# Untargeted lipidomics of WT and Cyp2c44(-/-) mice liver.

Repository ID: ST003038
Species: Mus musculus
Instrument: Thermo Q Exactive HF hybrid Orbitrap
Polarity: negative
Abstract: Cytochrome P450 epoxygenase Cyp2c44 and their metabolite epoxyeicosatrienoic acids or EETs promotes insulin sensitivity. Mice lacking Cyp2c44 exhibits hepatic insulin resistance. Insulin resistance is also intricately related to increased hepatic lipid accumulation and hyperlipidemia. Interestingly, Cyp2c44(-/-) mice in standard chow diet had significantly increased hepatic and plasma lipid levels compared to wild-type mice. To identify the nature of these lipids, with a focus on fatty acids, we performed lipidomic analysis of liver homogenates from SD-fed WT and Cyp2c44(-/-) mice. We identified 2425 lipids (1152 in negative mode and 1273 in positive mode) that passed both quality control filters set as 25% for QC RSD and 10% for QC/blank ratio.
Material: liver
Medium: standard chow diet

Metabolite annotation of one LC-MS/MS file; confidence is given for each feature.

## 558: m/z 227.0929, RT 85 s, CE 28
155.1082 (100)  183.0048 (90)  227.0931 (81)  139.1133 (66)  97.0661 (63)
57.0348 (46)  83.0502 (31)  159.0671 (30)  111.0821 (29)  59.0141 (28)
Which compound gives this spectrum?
Ion formula C11H15O5-; adduct and structure open.
Peak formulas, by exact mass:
57.0348 C3H5O-
59.0141 C2H3O2-
83.0502 C5H7O-
97.0661 C6H9O-
111.0821 C7H11O-
139.1133 C9H15O- loss of C2O4
155.1082 C9H15O2- loss of C2O3
159.0671 C7H11O4- loss of C4H4O
227.0931 C11H15O5- (precursor)

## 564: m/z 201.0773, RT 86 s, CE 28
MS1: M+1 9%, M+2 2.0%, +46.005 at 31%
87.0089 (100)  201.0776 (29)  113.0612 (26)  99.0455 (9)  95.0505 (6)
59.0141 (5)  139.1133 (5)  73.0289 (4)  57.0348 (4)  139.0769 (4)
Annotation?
Tentative composition C9H13O5-.
Peak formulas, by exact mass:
57.0348 C3H5O-
59.0141 C2H3O2-
73.0289 C3H5O2-
87.0089 C3H3O3-
95.0505 C6H7O-
99.0455 C5H7O2-
113.0612 C6H9O2- loss of C3H4O3
201.0776 C9H13O5- (precursor)

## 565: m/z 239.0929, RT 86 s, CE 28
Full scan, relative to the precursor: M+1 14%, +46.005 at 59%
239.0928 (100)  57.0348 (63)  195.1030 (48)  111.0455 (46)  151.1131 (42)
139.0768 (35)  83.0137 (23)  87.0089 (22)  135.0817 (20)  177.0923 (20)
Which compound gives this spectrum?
Ion formula C12H15O5-; adduct and structure open.
Peak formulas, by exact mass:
57.0348 C3H5O-
83.0137 C4H3O2-
87.0089 C3H3O3-
111.0455 C6H7O2-
135.0817 C9H11O-
139.0768 C8H11O2-
151.1131 C10H15O- loss of C2O4
177.0923 C11H13O2- loss of CH2O3
195.1030 C11H15O3- loss of CO2
239.0928 C12H15O5- (precursor)

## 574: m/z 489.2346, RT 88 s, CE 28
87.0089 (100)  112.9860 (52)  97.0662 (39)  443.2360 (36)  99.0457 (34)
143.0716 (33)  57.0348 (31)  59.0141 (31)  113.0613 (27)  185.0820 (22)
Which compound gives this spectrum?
Ion formula C23H37O11-; adduct and structure open.
Peak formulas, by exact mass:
57.0348 C3H5O-
59.0141 C2H3O2-
87.0089 C3H3O3-
97.0662 C6H9O-
99.0457 C5H7O2-
113.0613 C6H9O2-
143.0716 C7H11O3-
185.0820 C9H13O4-

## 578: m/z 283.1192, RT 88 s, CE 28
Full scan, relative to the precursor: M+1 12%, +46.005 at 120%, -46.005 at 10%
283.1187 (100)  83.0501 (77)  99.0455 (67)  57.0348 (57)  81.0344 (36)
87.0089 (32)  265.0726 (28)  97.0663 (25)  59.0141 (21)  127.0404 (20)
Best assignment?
Ion formula C14H19O6-; adduct and structure open.
Peak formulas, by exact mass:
57.0348 C3H5O-
59.0141 C2H3O2-
81.0344 C5H5O-
83.0501 C5H7O-
87.0089 C3H3O3-
97.0663 C6H9O-
99.0455 C5H7O2-
127.0404 C6H7O3-
283.1187 C14H19O6- (precursor)

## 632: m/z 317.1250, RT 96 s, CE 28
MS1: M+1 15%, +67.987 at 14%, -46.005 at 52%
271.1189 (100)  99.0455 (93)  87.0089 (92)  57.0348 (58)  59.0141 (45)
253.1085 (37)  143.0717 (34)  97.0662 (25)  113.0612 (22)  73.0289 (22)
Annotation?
Ion formula C14H21O8-; adduct and structure open.
Peak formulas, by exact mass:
57.0348 C3H5O-
59.0141 C2H3O2-
73.0289 C3H5O2-
87.0089 C3H3O3-
97.0662 C6H9O-
99.0455 C5H7O2-
113.0612 C6H9O2-
143.0717 C7H11O3-
253.1085 C13H17O5- loss of CH2O2 + H2O
271.1189 C13H19O6- loss of CH2O2

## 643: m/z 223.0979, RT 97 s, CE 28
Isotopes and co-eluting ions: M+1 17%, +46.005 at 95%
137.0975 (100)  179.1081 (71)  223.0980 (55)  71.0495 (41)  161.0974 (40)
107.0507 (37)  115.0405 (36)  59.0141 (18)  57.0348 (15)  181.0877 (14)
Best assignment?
Ion C12H15O4-, likely [M-H]- of C12H16O4; structure open.
Peak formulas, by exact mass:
57.0348 C3H5O-
59.0141 C2H3O2-
71.0495 C4H7O-
107.0507 C7H7O-
115.0405 C5H7O3-
137.0975 C9H13O- loss of C3H2O3
161.0974 C11H13O- loss of CH2O3
179.1081 C11H15O2- loss of CO2
181.0877 C10H13O3- loss of C2H2O
223.0980 C12H15O4- (precursor)

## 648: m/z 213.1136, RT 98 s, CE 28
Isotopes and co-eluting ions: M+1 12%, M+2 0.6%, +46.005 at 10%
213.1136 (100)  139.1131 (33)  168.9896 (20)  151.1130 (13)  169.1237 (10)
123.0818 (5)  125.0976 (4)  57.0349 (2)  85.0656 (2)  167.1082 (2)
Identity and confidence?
Ion formula C11H17O4-; adduct and structure open.
Peak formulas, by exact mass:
57.0349 C3H5O-
85.0656 C5H9O-
123.0818 C8H11O- loss of C3H6O3
125.0976 C8H13O- loss of C3H4O3
139.1131 C9H15O- loss of C2H2O3
151.1130 C10H15O- loss of CH2O3
167.1082 C10H15O2- loss of CH2O2
169.1237 C10H17O2- loss of CO2
213.1136 C11H17O4- (precursor)

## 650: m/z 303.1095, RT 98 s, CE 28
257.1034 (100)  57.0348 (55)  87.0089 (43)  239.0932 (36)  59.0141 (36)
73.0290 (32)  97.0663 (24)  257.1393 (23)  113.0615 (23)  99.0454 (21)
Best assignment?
Ion formula C13H19O8-; adduct and structure open.
Peak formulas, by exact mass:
57.0348 C3H5O-
59.0141 C2H3O2-
73.0290 C3H5O2-
87.0089 C3H3O3-
97.0663 C6H9O-
99.0454 C5H7O2-
113.0615 C6H9O2-
239.0932 C12H15O5- loss of CH2O2 + H2O
257.1034 C12H17O6- loss of CH2O2

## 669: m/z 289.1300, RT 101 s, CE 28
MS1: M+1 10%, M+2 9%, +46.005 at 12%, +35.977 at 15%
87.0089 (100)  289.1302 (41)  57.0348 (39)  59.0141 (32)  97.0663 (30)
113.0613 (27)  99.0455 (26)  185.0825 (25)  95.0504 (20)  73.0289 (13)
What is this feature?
Tentative composition C13H21O7-.
Peak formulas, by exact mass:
57.0348 C3H5O-
59.0141 C2H3O2-
73.0289 C3H5O2-
87.0089 C3H3O3-
95.0504 C6H7O-
97.0663 C6H9O-
99.0455 C5H7O2-
113.0613 C6H9O2-
185.0825 C9H13O4-
289.1302 C13H21O7- (precursor)

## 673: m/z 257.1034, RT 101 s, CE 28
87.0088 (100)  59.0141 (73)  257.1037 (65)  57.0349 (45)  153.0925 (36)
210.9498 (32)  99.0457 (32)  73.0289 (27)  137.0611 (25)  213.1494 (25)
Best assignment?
Ion formula C12H17O6-; adduct and structure open.
Peak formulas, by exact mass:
57.0349 C3H5O-
59.0141 C2H3O2-
73.0289 C3H5O2-
87.0088 C3H3O3-
99.0457 C5H7O2-
137.0611 C8H9O2-
153.0925 C9H13O2-
257.1037 C12H17O6- (precursor)

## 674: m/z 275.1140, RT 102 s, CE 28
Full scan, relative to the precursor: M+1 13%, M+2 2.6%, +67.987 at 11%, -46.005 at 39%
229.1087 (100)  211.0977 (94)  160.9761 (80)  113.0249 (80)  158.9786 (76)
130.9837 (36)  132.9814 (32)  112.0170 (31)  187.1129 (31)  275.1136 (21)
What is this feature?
Ion formula C12H19O7-; adduct and structure open.
Peak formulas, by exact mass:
112.0170 C5H4O3-•
113.0249 C5H5O3-
211.0977 C11H15O4- loss of CH2O2 + H2O
229.1087 C11H17O5- loss of CH2O2
275.1136 C12H19O7- (precursor)

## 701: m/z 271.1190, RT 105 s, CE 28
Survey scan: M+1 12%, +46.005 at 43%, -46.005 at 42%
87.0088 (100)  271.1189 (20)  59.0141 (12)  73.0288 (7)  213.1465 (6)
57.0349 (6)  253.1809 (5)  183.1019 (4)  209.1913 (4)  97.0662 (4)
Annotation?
Ion formula C13H19O6-; adduct and structure open.
Peak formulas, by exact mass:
57.0349 C3H5O-
59.0141 C2H3O2-
73.0288 C3H5O2-
87.0088 C3H3O3-
271.1189 C13H19O6- (precursor)

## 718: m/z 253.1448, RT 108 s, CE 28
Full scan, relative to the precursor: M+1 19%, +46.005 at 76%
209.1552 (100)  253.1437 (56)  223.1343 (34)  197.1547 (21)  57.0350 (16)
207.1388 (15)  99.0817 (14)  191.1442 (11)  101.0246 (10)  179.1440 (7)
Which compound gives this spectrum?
Ion formula C14H21O4-; adduct and structure open.
Peak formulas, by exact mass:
57.0350 C3H5O-
99.0817 C6H11O-
101.0246 C4H5O3-
179.1440 C12H19O- loss of C2H2O3
191.1442 C13H19O- loss of CH2O3
197.1547 C12H21O2- loss of C2O2
207.1388 C13H19O2- loss of CH2O2
209.1552 C13H21O2- loss of CO2
223.1343 C13H19O3- loss of CH2O
253.1437 C14H21O4- (precursor)

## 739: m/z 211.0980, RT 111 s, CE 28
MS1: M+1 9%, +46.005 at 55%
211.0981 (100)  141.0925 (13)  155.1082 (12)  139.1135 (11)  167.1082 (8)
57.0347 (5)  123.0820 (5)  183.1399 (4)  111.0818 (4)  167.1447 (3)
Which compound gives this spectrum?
Ion formula C11H15O4-; adduct and structure open.
Peak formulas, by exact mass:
57.0347 C3H5O-
111.0818 C7H11O-
123.0820 C8H11O- loss of C3H4O3
139.1135 C9H15O- loss of C2O3
141.0925 C8H13O2- loss of C3H2O2
155.1082 C9H15O2- loss of C2O2
167.1082 C10H15O2- loss of CO2
211.0981 C11H15O4- (precursor)

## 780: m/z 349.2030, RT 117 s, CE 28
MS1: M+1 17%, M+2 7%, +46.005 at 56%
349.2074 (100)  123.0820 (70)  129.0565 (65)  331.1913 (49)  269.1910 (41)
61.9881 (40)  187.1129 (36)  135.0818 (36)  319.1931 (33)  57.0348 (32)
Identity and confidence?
Unknown.

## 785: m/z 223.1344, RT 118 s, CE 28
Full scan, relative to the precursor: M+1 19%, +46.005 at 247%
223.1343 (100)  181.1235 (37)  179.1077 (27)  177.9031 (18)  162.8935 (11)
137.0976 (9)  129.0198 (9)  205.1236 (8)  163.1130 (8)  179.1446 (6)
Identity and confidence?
Ion formula C13H19O3-; adduct and structure open.
Peak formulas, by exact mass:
137.0976 C9H13O- loss of C4H6O2
163.1130 C11H15O- loss of C2H4O2
179.1077 C11H15O2- loss of C2H4O
179.1446 C12H19O- loss of CO2
181.1235 C11H17O2- loss of C2H2O
205.1236 C13H17O2- loss of H2O
223.1343 C13H19O3- (precursor)

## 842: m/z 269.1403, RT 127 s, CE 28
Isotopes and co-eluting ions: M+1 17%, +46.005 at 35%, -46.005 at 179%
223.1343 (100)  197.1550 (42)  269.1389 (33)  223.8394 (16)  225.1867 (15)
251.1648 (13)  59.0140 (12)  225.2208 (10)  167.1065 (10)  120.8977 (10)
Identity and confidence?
Ion formula C14H21O5-; adduct and structure open. Another ion of the same compound would help confirm this.
Peak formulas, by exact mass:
59.0140 C2H3O2-
197.1550 C12H21O2- loss of C2O3
223.1343 C13H19O3- loss of CH2O2
269.1389 C14H21O5- (precursor)

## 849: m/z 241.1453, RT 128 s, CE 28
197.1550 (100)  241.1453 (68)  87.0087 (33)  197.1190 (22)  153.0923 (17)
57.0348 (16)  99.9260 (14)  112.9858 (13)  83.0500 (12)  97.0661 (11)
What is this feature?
Ion formula C13H21O4-; adduct and structure open.
Peak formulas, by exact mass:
57.0348 C3H5O-
83.0500 C5H7O-
87.0087 C3H3O3-
97.0661 C6H9O-
153.0923 C9H13O2- loss of C4H8O2
197.1190 C11H17O3- loss of C2H4O
197.1550 C12H21O2- loss of CO2
241.1453 C13H21O4- (precursor)

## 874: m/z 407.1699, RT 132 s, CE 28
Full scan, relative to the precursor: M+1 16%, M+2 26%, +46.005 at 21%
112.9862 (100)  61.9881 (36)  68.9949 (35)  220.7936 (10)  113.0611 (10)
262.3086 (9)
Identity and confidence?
Ion formula C19H26F3O6-; adduct and structure open. Another ion of the same compound would help confirm this.
Peak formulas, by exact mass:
68.9949 CF3-
112.9862 C2F3O2-
113.0611 C6H9O2-

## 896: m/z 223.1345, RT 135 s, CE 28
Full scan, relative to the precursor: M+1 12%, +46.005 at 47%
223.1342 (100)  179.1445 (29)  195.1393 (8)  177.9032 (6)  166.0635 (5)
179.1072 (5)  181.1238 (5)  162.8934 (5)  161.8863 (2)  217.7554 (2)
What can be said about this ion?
Ion formula C13H19O3-; adduct and structure open.
Peak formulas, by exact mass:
166.0635 C9H10O3-•
179.1072 C11H15O2- loss of C2H4O
179.1445 C12H19O- loss of CO2
181.1238 C11H17O2- loss of C2H2O
195.1393 C12H19O2- loss of CO
223.1342 C13H19O3- (precursor)

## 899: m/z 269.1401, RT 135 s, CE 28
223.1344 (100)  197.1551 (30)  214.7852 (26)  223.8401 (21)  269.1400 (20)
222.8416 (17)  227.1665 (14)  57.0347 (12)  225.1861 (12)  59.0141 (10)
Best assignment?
Ion formula C14H21O5-; adduct and structure open. Another ion of the same compound would help confirm this.
Peak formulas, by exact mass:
57.0347 C3H5O-
59.0141 C2H3O2-
197.1551 C12H21O2- loss of C2O3
223.1344 C13H19O3- loss of CH2O2
269.1400 C14H21O5- (precursor)

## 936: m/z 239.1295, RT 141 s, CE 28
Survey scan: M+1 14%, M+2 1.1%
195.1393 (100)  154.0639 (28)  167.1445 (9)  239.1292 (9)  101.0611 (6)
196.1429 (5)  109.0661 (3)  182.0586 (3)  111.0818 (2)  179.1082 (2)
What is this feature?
Ion formula C13H19O4-; adduct and structure open.
Peak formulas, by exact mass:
101.0611 C5H9O2-
154.0639 C8H10O3-•
167.1445 C11H19O- loss of C2O3
195.1393 C12H19O2- loss of CO2
239.1292 C13H19O4- (precursor)

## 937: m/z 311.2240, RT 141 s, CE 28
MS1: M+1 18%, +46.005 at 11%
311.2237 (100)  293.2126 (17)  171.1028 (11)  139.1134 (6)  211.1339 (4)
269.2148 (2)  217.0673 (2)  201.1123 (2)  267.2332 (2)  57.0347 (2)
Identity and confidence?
Ion formula C18H31O4-; adduct and structure open. Class: Fatty Acyls.
Peak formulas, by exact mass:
57.0347 C3H5O-
139.1134 C9H15O-
171.1028 C9H15O3-
211.1339 C12H19O3-
267.2332 C17H31O2- loss of CO2
293.2126 C18H29O3- loss of H2O
311.2237 C18H31O4- (precursor)

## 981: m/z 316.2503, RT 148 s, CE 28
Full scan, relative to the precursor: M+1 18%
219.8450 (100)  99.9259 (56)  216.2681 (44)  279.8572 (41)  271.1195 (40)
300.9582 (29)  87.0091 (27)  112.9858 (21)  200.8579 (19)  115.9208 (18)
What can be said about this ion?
Not annotated.

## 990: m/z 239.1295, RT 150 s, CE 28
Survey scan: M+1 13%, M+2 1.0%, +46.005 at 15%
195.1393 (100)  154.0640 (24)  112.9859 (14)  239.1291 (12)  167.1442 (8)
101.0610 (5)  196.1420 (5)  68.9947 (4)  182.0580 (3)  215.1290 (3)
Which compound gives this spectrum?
Ion formula C13H19O4-; adduct and structure open.
Peak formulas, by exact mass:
101.0610 C5H9O2-
154.0640 C8H10O3-•
167.1442 C11H19O- loss of C2O3
195.1393 C12H19O2- loss of CO2
239.1291 C13H19O4- (precursor)

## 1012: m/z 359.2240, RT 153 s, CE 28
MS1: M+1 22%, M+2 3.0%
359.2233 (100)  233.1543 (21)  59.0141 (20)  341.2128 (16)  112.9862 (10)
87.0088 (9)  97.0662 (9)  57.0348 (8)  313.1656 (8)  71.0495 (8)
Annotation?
Ion formula C22H31O4-; adduct and structure open.
Peak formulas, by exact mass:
57.0348 C3H5O-
59.0141 C2H3O2-
71.0495 C4H7O-
87.0088 C3H3O3-
97.0662 C6H9O-
233.1543 C15H21O2-
341.2128 C22H29O3- loss of H2O
359.2233 C22H31O4- (precursor)

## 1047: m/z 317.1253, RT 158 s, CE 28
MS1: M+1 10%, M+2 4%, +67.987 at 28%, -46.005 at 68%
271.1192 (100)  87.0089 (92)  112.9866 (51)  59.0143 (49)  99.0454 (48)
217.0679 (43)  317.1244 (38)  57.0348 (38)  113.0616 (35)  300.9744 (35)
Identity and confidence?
Ion formula C14H21O8-; adduct and structure open.
Peak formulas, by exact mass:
57.0348 C3H5O-
59.0143 C2H3O2-
87.0089 C3H3O3-
99.0454 C5H7O2-
113.0616 C6H9O2-
271.1192 C13H19O6- loss of CH2O2
317.1244 C14H21O8- (precursor)

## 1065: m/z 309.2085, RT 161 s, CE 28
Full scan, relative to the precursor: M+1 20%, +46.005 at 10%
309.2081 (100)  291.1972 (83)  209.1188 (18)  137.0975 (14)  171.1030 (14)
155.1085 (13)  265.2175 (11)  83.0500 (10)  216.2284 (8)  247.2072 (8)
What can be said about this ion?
Ion formula C18H29O4-; adduct and structure open. Class: Fatty Acyls.
Peak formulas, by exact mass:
83.0500 C5H7O-
137.0975 C9H13O-
155.1085 C9H15O2-
171.1030 C9H15O3-
209.1188 C12H17O3-
247.2072 C17H27O- loss of CH2O3
265.2175 C17H29O2- loss of CO2
291.1972 C18H27O3- loss of H2O
309.2081 C18H29O4- (precursor)

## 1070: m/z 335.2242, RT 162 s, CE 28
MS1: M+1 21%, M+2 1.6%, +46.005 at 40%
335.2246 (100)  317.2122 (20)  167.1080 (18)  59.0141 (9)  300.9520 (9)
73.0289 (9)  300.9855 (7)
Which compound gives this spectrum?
Ion formula C20H31O4-; adduct and structure open.
Peak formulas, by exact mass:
59.0141 C2H3O2-
73.0289 C3H5O2-
167.1080 C10H15O2-
317.2122 C20H29O3- loss of H2O
335.2246 C20H31O4- (precursor)

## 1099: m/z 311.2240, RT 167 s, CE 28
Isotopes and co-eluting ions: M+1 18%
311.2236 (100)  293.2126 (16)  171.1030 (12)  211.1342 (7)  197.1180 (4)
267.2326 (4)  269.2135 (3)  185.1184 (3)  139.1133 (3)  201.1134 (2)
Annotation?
Ion formula C18H31O4-; adduct and structure open.
Peak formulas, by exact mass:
139.1133 C9H15O-
171.1030 C9H15O3-
185.1184 C10H17O3-
197.1180 C11H17O3-
201.1134 C10H17O4-
211.1342 C12H19O3-
267.2326 C17H31O2- loss of CO2
269.2135 C16H29O3- loss of C2H2O
293.2126 C18H29O3- loss of H2O
311.2236 C18H31O4- (precursor)

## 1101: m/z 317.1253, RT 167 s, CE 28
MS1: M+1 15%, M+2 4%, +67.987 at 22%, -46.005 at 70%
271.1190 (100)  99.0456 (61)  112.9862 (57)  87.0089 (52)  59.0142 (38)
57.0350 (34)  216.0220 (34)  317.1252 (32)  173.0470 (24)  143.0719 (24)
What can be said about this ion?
Ion formula C14H21O8-; adduct and structure open.
Peak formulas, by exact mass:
57.0350 C3H5O-
59.0142 C2H3O2-
87.0089 C3H3O3-
99.0456 C5H7O2-
143.0719 C7H11O3-
271.1190 C13H19O6- loss of CH2O2
317.1252 C14H21O8- (precursor)

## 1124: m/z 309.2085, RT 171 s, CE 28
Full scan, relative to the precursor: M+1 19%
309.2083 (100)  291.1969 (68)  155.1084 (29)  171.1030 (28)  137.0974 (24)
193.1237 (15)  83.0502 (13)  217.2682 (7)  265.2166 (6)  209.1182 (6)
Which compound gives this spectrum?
Ion C18H29O4-, likely [M-H]- of C18H30O4; structure open. Class: Fatty Acyls.
Peak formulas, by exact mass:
83.0502 C5H7O-
137.0974 C9H13O-
155.1084 C9H15O2-
171.1030 C9H15O3-
193.1237 C12H17O2-
209.1182 C12H17O3-
265.2166 C17H29O2- loss of CO2
291.1969 C18H27O3- loss of H2O
309.2083 C18H29O4- (precursor)

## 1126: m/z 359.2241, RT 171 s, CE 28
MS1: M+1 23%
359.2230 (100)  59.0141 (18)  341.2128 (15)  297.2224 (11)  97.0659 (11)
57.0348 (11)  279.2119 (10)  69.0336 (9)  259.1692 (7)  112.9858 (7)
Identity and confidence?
Ion C22H31O4-, likely [M-H]- of C22H32O4; structure open.
Peak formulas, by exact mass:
57.0348 C3H5O-
59.0141 C2H3O2-
97.0659 C6H9O-
279.2119 C21H27- loss of CH4O4
297.2224 C21H29O- loss of CH2O3
341.2128 C22H29O3- loss of H2O
359.2230 C22H31O4- (precursor)

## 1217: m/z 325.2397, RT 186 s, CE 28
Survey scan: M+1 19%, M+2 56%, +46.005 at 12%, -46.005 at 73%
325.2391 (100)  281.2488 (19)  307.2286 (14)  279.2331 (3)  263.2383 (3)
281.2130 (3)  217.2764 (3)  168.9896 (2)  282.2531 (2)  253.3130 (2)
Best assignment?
Ion formula C19H33O4-; adduct and structure open.
Peak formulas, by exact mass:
263.2383 C18H31O- loss of CH2O3
279.2331 C18H31O2- loss of CH2O2
281.2130 C17H29O3- loss of C2H4O
281.2488 C18H33O2- loss of CO2
307.2286 C19H31O3- loss of H2O
325.2391 C19H33O4- (precursor)

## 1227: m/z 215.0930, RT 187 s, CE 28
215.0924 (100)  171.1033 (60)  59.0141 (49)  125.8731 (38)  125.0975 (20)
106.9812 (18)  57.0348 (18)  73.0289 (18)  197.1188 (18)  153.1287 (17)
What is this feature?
Ion formula C10H15O5-; adduct and structure open.
Peak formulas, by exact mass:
57.0348 C3H5O-
59.0141 C2H3O2-
73.0289 C3H5O2-
125.0975 C8H13O- loss of C2H2O4
171.1033 C9H15O3- loss of CO2
215.0924 C10H15O5- (precursor)

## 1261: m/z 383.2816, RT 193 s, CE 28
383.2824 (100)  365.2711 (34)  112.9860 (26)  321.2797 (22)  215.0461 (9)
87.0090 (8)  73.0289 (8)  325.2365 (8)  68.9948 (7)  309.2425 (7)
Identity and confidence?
Ion formula C22H39O5-; adduct and structure open.
Peak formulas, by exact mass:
73.0289 C3H5O2-
87.0090 C3H3O3-
321.2797 C21H37O2- loss of CH2O3
365.2711 C22H37O4- loss of H2O
383.2824 C22H39O5- (precursor)

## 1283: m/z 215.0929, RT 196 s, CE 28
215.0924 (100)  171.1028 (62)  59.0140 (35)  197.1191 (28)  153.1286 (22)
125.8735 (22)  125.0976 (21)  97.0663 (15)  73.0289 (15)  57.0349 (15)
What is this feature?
Ion formula C10H15O5-; adduct and structure open.
Peak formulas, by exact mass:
57.0349 C3H5O-
59.0140 C2H3O2-
73.0289 C3H5O2-
97.0663 C6H9O-
125.0976 C8H13O- loss of C2H2O4
171.1028 C9H15O3- loss of CO2
215.0924 C10H15O5- (precursor)
